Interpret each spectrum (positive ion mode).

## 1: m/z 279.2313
• (279.232 m/z, 91) [C18H31O2+ precursor]
• (261.221 m/z, 18) [C18H29O+ (loss of H2O)]
• (183.138 m/z, 36) [C11H19O2+ (loss of C7H12)]
• (149.023 m/z, 52)
• (135.117 m/z, 19) [C10H15+ (loss of C8H16O2)]
• (123.117 m/z, 21) [C9H15+ (loss of C9H16O2)]
• (121.101 m/z, 27) [C9H13+ (loss of C9H18O2)]
• (109.101 m/z, 38) [C8H13+ (loss of C10H18O2)]
• (107.086 m/z, 20) [C8H11+ (loss of C10H20O2)]
• (95.086 m/z, 80) [C7H11+ (loss of C11H20O2)]
• (93.070 m/z, 32) [C7H9+ (loss of C11H22O2)]
• (81.070 m/z, 100) [C6H9+ (loss of C12H22O2)]
• (79.055 m/z, 19) [C6H7+]
• (71.086 m/z, 24) [C5H11+]
• (69.071 m/z, 36) [C5H9+]
• (67.055 m/z, 83) [C5H7+]
• (57.071 m/z, 28) [C4H9+]
• (55.055 m/z, 17) [C4H7+]
Call: Ion formula C18H31O2+; adduct and structure open. Likely class: Fatty Acyls. Confidence 1.00. Retention time: 35.8 min.

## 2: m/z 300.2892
• (300.290 m/z, 100) [C18H38NO2+ precursor]
• (219.992 m/z, 2)
• (187.224 m/z, 4)
• (159.193 m/z, 3)
• (158.190 m/z, 1) [C10H24N+ (loss of C8H14O2)]
• (104.071 m/z, 25) [C4H10NO2+ (loss of C14H28)]
• (92.012 m/z, 2)
• (88.984 m/z, 1)
• (85.102 m/z, 2) [C6H13+]
• (74.024 m/z, 1) [C2H4NO2+]
• (73.094 m/z, 1)
• (71.086 m/z, 7) [C5H11+]
• (58.066 m/z, 23) [C3H8N+]
• (57.071 m/z, 13) [C4H9+]
Call: Ion formula C18H38NO2+; adduct and structure open. Confidence 1.00. Retention time: 35.8 min.
Possible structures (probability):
  0.06 laurcetium, CCCCCCCCCCCC[N+](C)(C)CC(=O)OCC as [M]+
  0.04 carboxymethyl-dimethyl-tetradecylazanium, CCCCCCCCCCCCCC[N+](C)(C)CC(=O)O as [M+H]+
  0.90 something else

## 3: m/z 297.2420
• (297.242 m/z, 23) [C18H33O3+ precursor]
• (279.231 m/z, 62)
• (261.220 m/z, 20)
• (251.236 m/z, 26)
• (183.138 m/z, 100) [C11H19O2+ (loss of C7H14O)]
• (169.158 m/z, 19) [C11H21O+ (loss of C7H12O2)]
• (135.117 m/z, 21) [C10H15+ (loss of C8H18O3)]
• (125.096 m/z, 18) [C8H13O+ (loss of C10H20O2)]
• (109.101 m/z, 35) [C8H13+ (loss of C10H20O3)]
• (107.086 m/z, 20) [C8H11+ (loss of C10H22O3)]
• (97.102 m/z, 26) [C7H13+]
• (95.086 m/z, 48) [C7H11+]
• (83.086 m/z, 20) [C6H11+]
• (81.070 m/z, 49) [C6H9+]
• (71.086 m/z, 19) [C5H11+]
• (69.071 m/z, 27) [C5H9+]
• (67.055 m/z, 37) [C5H7+]
• (55.055 m/z, 20) [C4H7+]
Call: Ion formula C18H33O3+; adduct and structure open. Confidence 1.00. Retention time: 35.9 min.

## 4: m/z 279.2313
• (279.231 m/z, 100) [C18H31O2+ precursor]
• (261.221 m/z, 35)
• (153.127 m/z, 74) [C10H17O+ (loss of C8H14O)]
• (135.117 m/z, 39) [C10H15+ (loss of C8H16O2)]
• (121.101 m/z, 43) [C9H13+ (loss of C9H18O2)]
• (109.101 m/z, 45) [C8H13+ (loss of C10H18O2)]
• (107.086 m/z, 39) [C8H11+ (loss of C10H20O2)]
• (99.081 m/z, 21) [C6H11O+ (loss of C12H20O)]
• (95.086 m/z, 83) [C7H11+ (loss of C11H20O2)]
• (93.070 m/z, 48) [C7H9+ (loss of C11H22O2)]
• (83.086 m/z, 42) [C6H11+ (loss of C12H20O2)]
• (81.070 m/z, 88) [C6H9+ (loss of C12H22O2)]
• (79.055 m/z, 29) [C6H7+]
• (71.086 m/z, 26) [C5H11+]
• (69.071 m/z, 85) [C5H9+]
• (67.055 m/z, 65) [C5H7+]
• (55.055 m/z, 28) [C4H7+]
• (55.019 m/z, 39) [C3H3O+]
Call: Ion formula C18H31O2+; adduct and structure open. Likely class: Fatty Acyls. Confidence 1.00. Retention time: 36.0 min.

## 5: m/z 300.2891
• (300.289 m/z, 100) [C18H38NO2+ precursor]
• (219.992 m/z, 3)
• (165.078 m/z, 3)
• (146.972 m/z, 3)
• (104.071 m/z, 21) [C4H10NO2+ (loss of C14H28)]
• (85.101 m/z, 5) [C6H13+]
• (71.086 m/z, 6) [C5H11+]
• (69.052 m/z, 2)
• (58.066 m/z, 19) [C3H8N+]
• (57.071 m/z, 13) [C4H9+]
Call: Ion formula C18H38NO2+; adduct and structure open. Confidence 1.00. Retention time: 36.0 min.
Possible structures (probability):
  0.06 laurcetium, CCCCCCCCCCCC[N+](C)(C)CC(=O)OCC as [M]+
  0.04 carboxymethyl-dimethyl-tetradecylazanium, CCCCCCCCCCCCCC[N+](C)(C)CC(=O)O as [M+H]+
  0.90 something else

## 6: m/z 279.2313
• (279.232 m/z, 100) [C18H31O2+ precursor]
• (261.220 m/z, 17)
• (233.226 m/z, 12) [C17H29+ (loss of CH2O2)]
• (153.127 m/z, 14) [C10H17O+ (loss of C8H14O)]
• (149.132 m/z, 12) [C11H17+ (loss of C7H14O2)]
• (149.023 m/z, 37)
• (137.132 m/z, 15) [C10H17+ (loss of C8H14O2)]
• (135.117 m/z, 17) [C10H15+ (loss of C8H16O2)]
• (123.117 m/z, 15) [C9H15+ (loss of C9H16O2)]
• (121.101 m/z, 21) [C9H13+ (loss of C9H18O2)]
• (109.101 m/z, 34) [C8H13+ (loss of C10H18O2)]
• (107.086 m/z, 19) [C8H11+ (loss of C10H20O2)]
• (95.086 m/z, 75) [C7H11+ (loss of C11H20O2)]
• (93.070 m/z, 17) [C7H9+ (loss of C11H22O2)]
• (83.086 m/z, 15) [C6H11+ (loss of C12H20O2)]
• (81.070 m/z, 84) [C6H9+ (loss of C12H22O2)]
• (69.071 m/z, 25) [C5H9+]
• (67.055 m/z, 56) [C5H7+]
Call: Ion formula C18H31O2+; adduct and structure open. Confidence 1.00. Retention time: 36.2 min.

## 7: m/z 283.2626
• (266.255 m/z, 58)
• (248.245 m/z, 72)
• (150.135 m/z, 34)
• (136.120 m/z, 33)
• (135.116 m/z, 27) [C10H15+ (loss of C8H20O2)]
• (121.101 m/z, 28) [C9H13+ (loss of C9H22O2)]
• (98.105 m/z, 26)
• (97.102 m/z, 42) [C7H13+ (loss of C11H22O2)]
• (95.086 m/z, 49) [C7H11+ (loss of C11H24O2)]
• (93.070 m/z, 25) [C7H9+ (loss of C11H26O2)]
• (85.102 m/z, 33) [C6H13+ (loss of C12H22O2)]
• (83.086 m/z, 44) [C6H11+]
• (81.070 m/z, 42) [C6H9+]
• (71.086 m/z, 68) [C5H11+]
• (70.074 m/z, 33)
• (69.071 m/z, 76) [C5H9+]
• (57.071 m/z, 100) [C4H9+]
• (55.055 m/z, 38) [C4H7+]
Call: Ion formula C18H35O2+; adduct and structure open. Confidence 1.00. Retention time: 36.2 min.

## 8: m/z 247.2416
• (247.242 m/z, 100) [C18H31+ precursor]
• (191.179 m/z, 13) [C14H23+ (loss of C4H8)]
• (177.164 m/z, 13) [C13H21+ (loss of C5H10)]
• (163.148 m/z, 22) [C12H19+ (loss of C6H12)]
• (149.132 m/z, 32) [C11H17+ (loss of C7H14)]
• (135.117 m/z, 44) [C10H15+ (loss of C8H16)]
• (123.117 m/z, 9) [C9H15+ (loss of C9H16)]
• (121.101 m/z, 45) [C9H13+ (loss of C9H18)]
• (109.101 m/z, 17) [C8H13+ (loss of C10H18)]
• (107.086 m/z, 27) [C8H11+ (loss of C10H20)]
• (95.086 m/z, 30) [C7H11+ (loss of C11H20)]
• (93.070 m/z, 30) [C7H9+ (loss of C11H22)]
• (81.071 m/z, 33) [C6H9+ (loss of C12H22)]
• (79.055 m/z, 12) [C6H7+ (loss of C12H24)]
• (69.071 m/z, 10) [C5H9+ (loss of C13H22)]
• (67.055 m/z, 14) [C5H7+ (loss of C13H24)]
• (57.071 m/z, 6) [C4H9+ (loss of C14H22)]
• (55.055 m/z, 6) [C4H7+ (loss of C14H24)]
Call: Ion formula C18H31+; adduct and structure open. Confidence 1.00. Retention time: 36.2 min.

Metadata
Instrument: Q Exactive
This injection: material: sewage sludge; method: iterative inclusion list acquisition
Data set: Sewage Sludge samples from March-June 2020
